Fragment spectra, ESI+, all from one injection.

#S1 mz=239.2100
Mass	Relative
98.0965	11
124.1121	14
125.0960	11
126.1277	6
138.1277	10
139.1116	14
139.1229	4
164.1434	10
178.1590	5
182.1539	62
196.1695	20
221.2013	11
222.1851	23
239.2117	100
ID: Ion formula C14H27N2O+; adduct and structure open. (p = 0.95). RT = 33.7 min.
Annotated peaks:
239.2117 C14H27N2O+ (precursor)
222.1851 C14H24NO+
221.2013 C14H25N2+
196.1695 C12H22NO+
182.1539 C11H20NO+
178.1590 C12H20N+
164.1434 C11H18N+
139.1229 C8H15N2+
139.1116 C9H15O+
138.1277 C9H16N+
126.1277 C8H16N+
125.0960 C8H13O+
124.1121 C8H14N+
98.0965 C6H12N+

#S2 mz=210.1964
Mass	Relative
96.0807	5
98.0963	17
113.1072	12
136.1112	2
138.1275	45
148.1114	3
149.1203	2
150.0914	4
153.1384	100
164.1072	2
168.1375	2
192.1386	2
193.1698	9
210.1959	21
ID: C12H24N3+; most likely C12H23N3 as [M+H]+. No structure assigned. (p = 0.85). RT = 34.6 min.
Annotated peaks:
210.1959 C12H24N3+ (precursor)
193.1698 C12H21N2+
153.1384 C9H17N2+
138.1275 C9H16N+
113.1072 C6H13N2+
98.0963 C6H12N+
96.0807 C6H10N+

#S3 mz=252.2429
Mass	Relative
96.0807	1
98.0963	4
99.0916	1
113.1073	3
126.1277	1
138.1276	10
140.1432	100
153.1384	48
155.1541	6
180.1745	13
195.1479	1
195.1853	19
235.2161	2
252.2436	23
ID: C15H30N3+; most likely C15H29N3 as [M+H]+. No structure assigned. (p = 0.98). RT = 34.6 min.
Annotated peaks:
252.2436 C15H30N3+ (precursor)
195.1853 C12H23N2+
180.1745 C12H22N+
155.1541 C9H19N2+
153.1384 C9H17N2+
140.1432 C9H18N+
138.1276 C9H16N+
98.0963 C6H12N+

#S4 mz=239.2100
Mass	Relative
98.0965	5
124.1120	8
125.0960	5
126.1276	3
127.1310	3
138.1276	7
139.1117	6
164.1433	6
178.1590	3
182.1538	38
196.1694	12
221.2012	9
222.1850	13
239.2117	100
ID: Ion formula C14H27N2O+; adduct and structure open. (p = 0.95). RT = 35.1 min.
Annotated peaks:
239.2117 C14H27N2O+ (precursor)
222.1850 C14H24NO+
221.2012 C14H25N2+
196.1694 C12H22NO+
182.1538 C11H20NO+
178.1590 C12H20N+
164.1433 C11H18N+
139.1117 C9H15O+
138.1276 C9H16N+
126.1276 C8H16N+
125.0960 C8H13O+
124.1120 C8H14N+
98.0965 C6H12N+

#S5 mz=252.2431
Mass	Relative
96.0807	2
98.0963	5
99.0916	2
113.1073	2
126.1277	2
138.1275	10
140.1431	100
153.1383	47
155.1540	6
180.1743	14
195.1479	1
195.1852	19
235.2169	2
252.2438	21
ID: C15H30N3+; most likely C15H29N3 as [M+H]+. No structure assigned. (p = 0.98). RT = 33.5 min.
Annotated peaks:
252.2438 C15H30N3+ (precursor)
195.1852 C12H23N2+
180.1743 C12H22N+
155.1540 C9H19N2+
153.1383 C9H17N2+
140.1431 C9H18N+
138.1275 C9H16N+
98.0963 C6H12N+

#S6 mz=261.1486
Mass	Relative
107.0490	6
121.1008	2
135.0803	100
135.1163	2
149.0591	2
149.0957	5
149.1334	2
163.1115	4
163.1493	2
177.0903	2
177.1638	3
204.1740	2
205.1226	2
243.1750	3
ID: Ion formula C16H21O3+; adduct and structure open. (p = 0.99). RT = 34.0 min.
Annotated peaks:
149.0957 C10H13O+
135.0803 C9H11O+
107.0490 C7H7O+

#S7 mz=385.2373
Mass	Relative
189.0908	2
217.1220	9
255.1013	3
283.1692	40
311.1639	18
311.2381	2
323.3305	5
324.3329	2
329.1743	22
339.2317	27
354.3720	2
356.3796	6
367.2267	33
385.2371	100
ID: Ion formula C24H33O4+; adduct and structure open. (p = 1.00). RT = 34.6 min.
Annotated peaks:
385.2371 C24H33O4+ (precursor)
367.2267 C24H31O3+
339.2317 C23H31O2+
329.1743 C20H25O4+
311.2381 C22H31O+
311.1639 C20H23O3+
283.1692 C19H23O2+
255.1013 C16H15O3+
217.1220 C14H17O2+
189.0908 C12H13O2+

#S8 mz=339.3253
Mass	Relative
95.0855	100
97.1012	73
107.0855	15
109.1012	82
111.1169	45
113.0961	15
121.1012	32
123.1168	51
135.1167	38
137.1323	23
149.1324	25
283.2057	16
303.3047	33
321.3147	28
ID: Level 3: C22H42O2 | [M+H]+ | FA 22:1 or isomer. Double-bond position and branching are not determined. Class: fatty acid. RT = 33.7 min.
Annotated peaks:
321.3147 C22H41O+
303.3047 C22H39+
149.1324 C11H17+
137.1323 C10H17+
135.1167 C10H15+
123.1168 C9H15+
121.1012 C9H13+
113.0961 C7H13O+
111.1169 C8H15+
109.1012 C8H13+
107.0855 C8H11+
97.1012 C7H13+
95.0855 C7H11+

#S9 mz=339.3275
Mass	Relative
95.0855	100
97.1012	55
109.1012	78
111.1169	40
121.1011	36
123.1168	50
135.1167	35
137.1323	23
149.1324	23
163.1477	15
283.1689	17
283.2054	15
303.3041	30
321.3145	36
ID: Tentative: FA 22:1 (C22H42O2, [M+H]+). Double-bond position and branching are not determined. (fatty acid). RT = 34.8 min.
Annotated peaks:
321.3145 C22H41O+
303.3041 C22H39+
163.1477 C12H19+
149.1324 C11H17+
137.1323 C10H17+
135.1167 C10H15+
123.1168 C9H15+
121.1011 C9H13+
111.1169 C8H15+
109.1012 C8H13+
97.1012 C7H13+
95.0855 C7H11+

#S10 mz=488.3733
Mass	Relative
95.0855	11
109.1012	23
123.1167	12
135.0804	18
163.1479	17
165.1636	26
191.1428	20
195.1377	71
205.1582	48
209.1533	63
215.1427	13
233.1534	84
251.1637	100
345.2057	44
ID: C30H50NO4+; most likely C30H46O4 as [M+NH4]+. No structure assigned. (p = 0.97). RT = 34.0 min.
Annotated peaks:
345.2057 C21H29O4+
251.1637 C15H23O3+
233.1534 C15H21O2+
215.1427 C15H19O+
209.1533 C13H21O2+
205.1582 C14H21O+
195.1377 C12H19O2+
191.1428 C13H19O+
165.1636 C12H21+
163.1479 C12H19+
135.0804 C9H11O+
123.1167 C9H15+
109.1012 C8H13+
95.0855 C7H11+

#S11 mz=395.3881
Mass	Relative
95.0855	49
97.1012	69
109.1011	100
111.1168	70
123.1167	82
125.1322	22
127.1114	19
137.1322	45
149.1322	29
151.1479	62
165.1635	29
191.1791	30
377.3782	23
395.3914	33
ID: C26H51O2+; most likely C26H50O2 as [M+H]+. No structure assigned. (p = 0.81). RT = 35.0 min.
Annotated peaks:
395.3914 C26H51O2+ (precursor)
377.3782 C26H49O+
191.1791 C14H23+
165.1635 C12H21+
151.1479 C11H19+
149.1322 C11H17+
137.1322 C10H17+
127.1114 C8H15O+
125.1322 C9H17+
123.1167 C9H15+
111.1168 C8H15+
109.1011 C8H13+
97.1012 C7H13+
95.0855 C7H11+

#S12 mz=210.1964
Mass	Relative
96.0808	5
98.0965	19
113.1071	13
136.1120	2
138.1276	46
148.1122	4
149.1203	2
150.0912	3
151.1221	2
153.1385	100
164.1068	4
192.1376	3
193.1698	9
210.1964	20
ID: C12H24N3+; most likely C12H23N3 as [M+H]+. No structure assigned. (p = 0.85). RT = 33.6 min.
Annotated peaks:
210.1964 C12H24N3+ (precursor)
193.1698 C12H21N2+
153.1385 C9H17N2+
138.1276 C9H16N+
113.1071 C6H13N2+
98.0965 C6H12N+
96.0808 C6H10N+

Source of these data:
Organism or sample type: Homo sapiens
Acquired on: LTQ Orbitrap Velos
Run details: material: primary human airway epithelial cells; time: 36 h; method: lipidomics LC-MS/MS positive mode, HSS T3 column, LTQ Orbitrap Velos; treatment: mock infection
Dataset: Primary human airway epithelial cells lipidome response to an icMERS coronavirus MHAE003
